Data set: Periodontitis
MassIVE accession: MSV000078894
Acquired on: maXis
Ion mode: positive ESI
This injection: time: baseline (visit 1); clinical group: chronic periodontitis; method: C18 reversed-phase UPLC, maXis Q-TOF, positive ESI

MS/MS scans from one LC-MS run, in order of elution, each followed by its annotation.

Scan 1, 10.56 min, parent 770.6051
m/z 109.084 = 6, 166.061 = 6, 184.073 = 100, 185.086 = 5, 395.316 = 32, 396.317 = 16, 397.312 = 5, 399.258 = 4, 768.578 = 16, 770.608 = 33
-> Lipid: PC O-36:3 (C44H84NO7P, [M+H]+).
Annotated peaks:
184.073 C5H15NO4P+
395.316 C24H43O4+
770.608 C44H85NO7P+ precursor

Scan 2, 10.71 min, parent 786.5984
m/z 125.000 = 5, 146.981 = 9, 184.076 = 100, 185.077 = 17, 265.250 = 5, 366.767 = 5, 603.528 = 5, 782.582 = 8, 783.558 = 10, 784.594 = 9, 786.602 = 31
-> The ion is C44H85NO8P+. Class: Glycerophospholipids.
Annotated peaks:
125.000 C2H6O4P+
265.250 C18H33O+

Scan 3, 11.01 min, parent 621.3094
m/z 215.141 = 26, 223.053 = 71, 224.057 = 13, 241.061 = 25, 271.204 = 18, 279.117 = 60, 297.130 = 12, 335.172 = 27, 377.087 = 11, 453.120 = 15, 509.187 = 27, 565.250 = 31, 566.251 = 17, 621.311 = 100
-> C33H51O7P2+; most likely C33H50O7P2 as [M+H]+. No structure assigned.
Annotated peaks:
215.141 C15H19O+
241.061 C11H14O4P+
271.204 C19H27O+
297.130 C22H17O+
453.120 C21H27O7P2+
509.187 C25H35O7P2+
565.250 C29H43O7P2+ loss of C4H8
621.311 C33H51O7P2+ precursor
Possible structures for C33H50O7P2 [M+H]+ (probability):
0.11 CC(C)(C)c1ccc(OP2OCC3(CO2)COP(=O)(Oc2ccc(C(C)(C)C)cc2C(C)(C)C)OC3)c(C(C)(C)C)c1
0.89 not listed

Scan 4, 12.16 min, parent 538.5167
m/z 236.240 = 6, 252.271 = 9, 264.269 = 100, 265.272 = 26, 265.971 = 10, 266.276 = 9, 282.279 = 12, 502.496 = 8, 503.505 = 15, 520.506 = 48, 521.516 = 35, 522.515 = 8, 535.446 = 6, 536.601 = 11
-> Cer 18:1;O2/16:0, C34H67NO3, [M+H]+; ceramide by its class-specific fragments.
Annotated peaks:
236.240 C16H30N+
252.271 C17H34N+
264.269 C18H34N+
282.279 C18H36NO+
502.496 C34H64NO+ loss of 2 H2O
520.506 C34H66NO2+ loss of H2O
